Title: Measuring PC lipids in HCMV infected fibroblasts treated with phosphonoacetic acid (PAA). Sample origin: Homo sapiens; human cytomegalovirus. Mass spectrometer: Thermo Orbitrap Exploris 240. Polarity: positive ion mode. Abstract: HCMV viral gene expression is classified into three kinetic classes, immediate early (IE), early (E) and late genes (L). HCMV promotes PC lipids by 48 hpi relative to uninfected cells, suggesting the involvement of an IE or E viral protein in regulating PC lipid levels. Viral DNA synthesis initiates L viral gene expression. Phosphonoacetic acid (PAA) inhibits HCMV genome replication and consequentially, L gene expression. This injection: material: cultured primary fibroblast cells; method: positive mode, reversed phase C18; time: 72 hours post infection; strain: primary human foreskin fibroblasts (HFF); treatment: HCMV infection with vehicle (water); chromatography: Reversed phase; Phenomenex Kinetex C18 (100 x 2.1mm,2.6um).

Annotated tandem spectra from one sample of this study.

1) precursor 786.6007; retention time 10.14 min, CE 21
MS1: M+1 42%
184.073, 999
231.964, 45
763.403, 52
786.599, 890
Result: Composition C44H85NO8P+; not identified further. Class: Glycerophospholipids.
Peak assignments: 184.073: C5H15NO4P+ | 786.599: precursor

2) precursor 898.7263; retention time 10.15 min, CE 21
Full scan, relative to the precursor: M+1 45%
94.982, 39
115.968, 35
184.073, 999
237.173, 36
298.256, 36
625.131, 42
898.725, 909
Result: PC 44:2, C52H100NO8P, [M+H]+; phosphatidylcholine by its class-specific fragments.
Peak assignments: 184.073: C5H15NO4P+ | 898.725: precursor

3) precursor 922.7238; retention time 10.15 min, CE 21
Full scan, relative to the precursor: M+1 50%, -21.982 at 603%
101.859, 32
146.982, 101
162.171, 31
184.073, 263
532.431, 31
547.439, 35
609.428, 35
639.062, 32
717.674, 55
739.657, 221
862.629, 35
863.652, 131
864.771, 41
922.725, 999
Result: Composition C52H102NNaO8P+; not identified further. Another ion of the same compound would help confirm this.
Peak assignments: 146.982: C2H5NaO4P+ | 739.657: C47H88NaO4+ | 863.652: C49H93NaO8P+ loss of C3H9N | 922.725: precursor

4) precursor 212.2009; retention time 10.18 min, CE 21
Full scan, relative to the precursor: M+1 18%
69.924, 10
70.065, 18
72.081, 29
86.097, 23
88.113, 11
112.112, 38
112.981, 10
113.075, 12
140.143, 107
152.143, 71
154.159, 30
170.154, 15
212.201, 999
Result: Composition C13H26NO+; not identified further.
Peak assignments: 70.065: C4H8N+ | 72.081: C4H10N+ | 86.097: C5H12N+ | 88.113: C5H14N+ | 112.112: C7H14N+ | 140.143: C9H18N+ loss of C4H8O | 152.143: C10H18N+ loss of C3H8O | 154.159: C10H20N+ loss of C3H6O | 170.154: C10H20NO+ loss of C3H6 | 212.201: precursor

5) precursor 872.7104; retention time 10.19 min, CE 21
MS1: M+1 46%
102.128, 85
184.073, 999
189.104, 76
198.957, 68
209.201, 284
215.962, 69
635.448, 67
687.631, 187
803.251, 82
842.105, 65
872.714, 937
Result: PC 42:1, C50H98NO8P, [M+H]+; phosphatidylcholine by its class-specific fragments.
Peak assignments: 102.128: C6H16N+ | 184.073: C5H15NO4P+ | 872.714: precursor

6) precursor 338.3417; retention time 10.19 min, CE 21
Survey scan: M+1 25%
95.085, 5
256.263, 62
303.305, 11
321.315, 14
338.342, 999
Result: Composition C22H44NO+; not identified further.
Possible structures for C22H43NO [M+H]+ (probability): N-cyclohexylhexadecanamide, CCCCCCCCCCCCCCCC(=O)NC1CCCCC1, p=0.11 | none of these, p=0.89
Peak assignments: 95.085: C7H11+ | 256.263: C16H34NO+ loss of C6H10 | 303.305: C22H39+ loss of H2O + NH3 | 321.315: C22H41O+ loss of NH3 | 338.342: precursor

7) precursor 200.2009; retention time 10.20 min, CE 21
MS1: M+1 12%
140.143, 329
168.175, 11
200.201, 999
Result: C12H26NO+; most likely C12H25NO as [M+H]+. No structure assigned.
Peak assignments: 140.143: C9H18N+ loss of C3H8O | 200.201: precursor

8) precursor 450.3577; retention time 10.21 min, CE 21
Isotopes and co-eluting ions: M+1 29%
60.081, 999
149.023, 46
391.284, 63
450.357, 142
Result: Composition C27H48NO4+; not identified further.
Peak assignments: 60.081: C3H10N+ | 149.023: C8H5O3+ | 391.284: C24H39O4+ loss of C3H9N | 450.357: precursor

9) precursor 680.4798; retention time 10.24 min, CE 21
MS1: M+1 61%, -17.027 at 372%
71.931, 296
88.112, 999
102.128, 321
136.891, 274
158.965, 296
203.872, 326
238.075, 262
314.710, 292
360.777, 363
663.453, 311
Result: Composition C42H67NO4P+; not identified further. Another ion of the same compound would help confirm this.
Peak assignments: 238.075: C12H15O3P+• | 663.453: C42H64O4P+ loss of NH3

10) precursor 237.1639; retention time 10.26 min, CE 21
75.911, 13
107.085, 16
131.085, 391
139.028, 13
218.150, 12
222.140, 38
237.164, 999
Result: Composition C18H21+; not identified further.
Peak assignments: 107.085: C8H11+ | 131.085: C10H11+ | 237.164: precursor

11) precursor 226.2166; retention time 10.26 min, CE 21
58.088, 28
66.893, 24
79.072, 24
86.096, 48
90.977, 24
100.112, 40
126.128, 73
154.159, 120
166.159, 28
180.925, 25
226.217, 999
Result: Composition C14H28NO+; not identified further.
Peak assignments: 86.096: C5H12N+ | 100.112: C6H14N+ | 126.128: C8H16N+ | 154.159: C10H20N+ loss of C4H8O | 166.159: C11H20N+ loss of C3H8O | 226.217: precursor

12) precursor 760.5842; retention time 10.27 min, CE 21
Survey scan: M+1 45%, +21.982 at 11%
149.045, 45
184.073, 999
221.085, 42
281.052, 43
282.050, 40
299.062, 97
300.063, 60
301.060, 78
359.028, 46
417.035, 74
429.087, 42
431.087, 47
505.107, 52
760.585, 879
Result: Lipid: PC 34:1 (C42H82NO8P, [M+H]+). Only the total of carbons and double bonds is known.
Peak assignments: 149.045: C5H9O5+ | 184.073: C5H15NO4P+ | 760.585: precursor
